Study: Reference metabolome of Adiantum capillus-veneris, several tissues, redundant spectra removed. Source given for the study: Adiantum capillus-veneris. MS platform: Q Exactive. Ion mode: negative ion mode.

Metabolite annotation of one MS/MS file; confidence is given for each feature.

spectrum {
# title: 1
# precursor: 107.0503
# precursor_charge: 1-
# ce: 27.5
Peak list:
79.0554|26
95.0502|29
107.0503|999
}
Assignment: Ion formula C7H7O-; adduct and structure open.
Peak assignments: 79.0554 = C6H7- (loss of CO); 107.0503 = C7H7O- (precursor)

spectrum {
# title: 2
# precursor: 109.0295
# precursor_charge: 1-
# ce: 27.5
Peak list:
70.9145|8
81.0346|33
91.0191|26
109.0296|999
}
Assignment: C6H5O2-; most likely C6H6O2 as [M-H]-. No structure assigned.
Chance of each structure for C6H6O2 [M-H]-: Hydroquinone, Oc1ccc(O)cc1, p=0.36; Catechol, Oc1ccccc1O, p=0.10; 2,4-Hexadienedial, O=CC=CC=CC=O, p=0.07; other, p=0.47
Peak assignments: 81.0346 = C5H5O- (loss of CO); 109.0296 = C6H5O2- (precursor)

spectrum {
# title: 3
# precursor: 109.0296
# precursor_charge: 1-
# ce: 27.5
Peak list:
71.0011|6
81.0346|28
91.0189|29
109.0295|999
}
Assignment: C6H5O2-; most likely C6H6O2 as [M-H]-. No structure assigned.
Chance of each structure for C6H6O2 [M-H]-: Hydroquinone, Oc1ccc(O)cc1, p=0.16; Catechol, Oc1ccccc1O, p=0.11; 3-hydroxycyclohexa-2,4-dien-1-one, O=C1C=C(O)C=CC1 (in silico), p=0.03; other, p=0.70
Peak assignments: 81.0346 = C5H5O- (loss of CO); 109.0295 = C6H5O2- (precursor)

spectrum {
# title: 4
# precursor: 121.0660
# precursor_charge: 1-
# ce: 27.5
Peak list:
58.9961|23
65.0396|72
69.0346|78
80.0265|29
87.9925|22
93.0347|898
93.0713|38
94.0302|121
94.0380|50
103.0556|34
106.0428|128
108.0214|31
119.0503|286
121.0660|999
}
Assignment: Ion formula C8H9O-; adduct and structure open.
Peak assignments: 65.0396 = C5H5- (loss of C3H4O); 69.0346 = C4H5O- (loss of C4H4); 93.0347 = C6H5O- (loss of C2H4); 93.0713 = C7H9- (loss of CO); 106.0428 = C7H6O-•; 121.0660 = C8H9O- (precursor)

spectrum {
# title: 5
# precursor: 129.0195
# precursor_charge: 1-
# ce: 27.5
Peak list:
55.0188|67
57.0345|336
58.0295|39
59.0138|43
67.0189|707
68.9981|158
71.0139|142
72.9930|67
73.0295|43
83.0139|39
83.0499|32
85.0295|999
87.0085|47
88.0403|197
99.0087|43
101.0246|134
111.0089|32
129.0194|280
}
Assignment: Ion formula C5H5O4-; adduct and structure open.
Peak assignments: 55.0188 = C3H3O- (loss of C2H2O3); 57.0345 = C3H5O- (loss of C2O3); 59.0138 = C2H3O2- (loss of C3H2O2); 67.0189 = C4H3O- (loss of CH2O3); 68.9981 = C3HO2- (loss of C2H4O2); 71.0139 = C3H3O2- (loss of C2H2O2); 72.9930 = C2HO3- (loss of C3H4O); 73.0295 = C3H5O2- (loss of C2O2); 85.0295 = C4H5O2- (loss of CO2); 87.0085 = C3H3O3- (loss of C2H2O); 99.0087 = C4H3O3- (loss of CH2O); 101.0246 = C4H5O3- (loss of CO); 129.0194 = C5H5O4- (precursor)

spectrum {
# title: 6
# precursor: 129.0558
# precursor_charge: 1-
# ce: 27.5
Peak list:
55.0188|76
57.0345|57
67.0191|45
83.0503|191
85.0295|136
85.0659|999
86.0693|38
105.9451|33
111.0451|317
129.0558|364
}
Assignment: Ion formula C6H9O3-; adduct and structure open.
Peak assignments: 55.0188 = C3H3O- (loss of C3H6O2); 57.0345 = C3H5O- (loss of C3H4O2); 67.0191 = C4H3O- (loss of C2H6O2); 83.0503 = C5H7O- (loss of CH2O2); 85.0295 = C4H5O2- (loss of C2H4O); 85.0659 = C5H9O- (loss of CO2); 111.0451 = C6H7O2- (loss of H2O); 129.0558 = C6H9O3- (precursor)

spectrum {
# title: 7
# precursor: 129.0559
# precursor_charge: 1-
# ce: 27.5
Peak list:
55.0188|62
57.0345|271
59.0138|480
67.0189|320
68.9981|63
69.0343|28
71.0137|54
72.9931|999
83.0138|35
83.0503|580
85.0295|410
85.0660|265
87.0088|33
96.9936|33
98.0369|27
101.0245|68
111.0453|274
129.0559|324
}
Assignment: Ion formula C6H9O3-; adduct and structure open.
Peak assignments: 55.0188 = C3H3O- (loss of C3H6O2); 57.0345 = C3H5O- (loss of C3H4O2); 59.0138 = C2H3O2- (loss of C4H6O); 67.0189 = C4H3O- (loss of C2H6O2); 68.9981 = C3HO2- (loss of C3H8O); 71.0137 = C3H3O2- (loss of C3H6O); 72.9931 = C2HO3- (loss of C4H8); 83.0503 = C5H7O- (loss of CH2O2); 85.0295 = C4H5O2- (loss of C2H4O); 85.0660 = C5H9O- (loss of CO2); 101.0245 = C4H5O3- (loss of C2H4); 111.0453 = C6H7O2- (loss of H2O); 129.0559 = C6H9O3- (precursor)

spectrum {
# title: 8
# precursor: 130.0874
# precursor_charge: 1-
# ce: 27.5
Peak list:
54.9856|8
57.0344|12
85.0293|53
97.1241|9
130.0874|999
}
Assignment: C6H12NO2-; most likely C6H13NO2 as [M-H]-. No structure assigned.
Peak assignments: 57.0344 = C3H5O- (loss of C3H7NO); 85.0293 = C4H5O2- (loss of C2H7N); 130.0874 = C6H12NO2- (precursor)

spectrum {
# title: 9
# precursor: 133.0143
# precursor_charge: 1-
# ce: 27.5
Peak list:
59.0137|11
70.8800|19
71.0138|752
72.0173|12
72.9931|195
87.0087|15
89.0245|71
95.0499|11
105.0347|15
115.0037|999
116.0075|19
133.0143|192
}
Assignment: Ion formula C4H5O5-; adduct and structure open. Likely class: Hydroxy acids and derivatives.
Peak assignments: 71.0138 = C3H3O2- (loss of CH2O3); 72.9931 = C2HO3- (loss of C2H4O2); 89.0245 = C3H5O3- (loss of CO2); 115.0037 = C4H3O4- (loss of H2O); 133.0143 = C4H5O5- (precursor)

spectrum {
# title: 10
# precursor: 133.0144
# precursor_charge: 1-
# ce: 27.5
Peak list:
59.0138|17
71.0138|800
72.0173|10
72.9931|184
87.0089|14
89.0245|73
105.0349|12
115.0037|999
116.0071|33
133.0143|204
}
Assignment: Ion formula C4H5O5-; adduct and structure open.
Peak assignments: 71.0138 = C3H3O2- (loss of CH2O3); 72.9931 = C2HO3- (loss of C2H4O2); 89.0245 = C3H5O3- (loss of CO2); 115.0037 = C4H3O4- (loss of H2O); 133.0143 = C4H5O5- (precursor)

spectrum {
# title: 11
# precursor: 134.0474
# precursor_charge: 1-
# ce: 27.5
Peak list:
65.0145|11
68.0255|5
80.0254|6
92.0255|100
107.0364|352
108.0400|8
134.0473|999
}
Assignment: Level 2: Adenine | C5H5N5 | [M-H]- | Nc1ncnc2[nH]cnc12.
Peak assignments: 65.0145 = C3HN2- (loss of C2H3N3); 80.0254 = C3H2N3- (loss of C2H2N2); 92.0255 = C4H2N3- (loss of CH2N2); 107.0364 = C4H3N4- (loss of HCN); 134.0473 = C5H4N5- (precursor)

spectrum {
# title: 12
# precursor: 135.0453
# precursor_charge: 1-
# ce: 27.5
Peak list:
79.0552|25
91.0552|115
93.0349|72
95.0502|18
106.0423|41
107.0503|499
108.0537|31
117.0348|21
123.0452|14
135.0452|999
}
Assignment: C8H7O2-; most likely C8H8O2 as [M-H]-. No structure assigned.
Chance of each structure for C8H8O2 [M-H]-: 4-Hydroxyphenylacetaldehyde, O=CCc1ccc(O)cc1, p=0.35; 3,4-Dihydroxystyrene, C=Cc1ccc(O)c(O)c1, p=0.07; 4-(hydroxymethylidene)-5-methylidenecyclohex-2-en-1-one, C=C1CC(=O)C=CC1=CO, p=0.07; Phenylacetic acid, O=C(O)Cc1ccccc1, p=0.05; 1-phenylethene-1,2-diol, OC=C(O)c1ccccc1, p=0.05; other, p=0.41
Peak assignments: 79.0552 = C6H7- (loss of C2O2); 91.0552 = C7H7- (loss of CO2); 93.0349 = C6H5O- (loss of C2H2O); 107.0503 = C7H7O- (loss of CO); 117.0348 = C8H5O- (loss of H2O); 135.0452 = C8H7O2- (precursor)
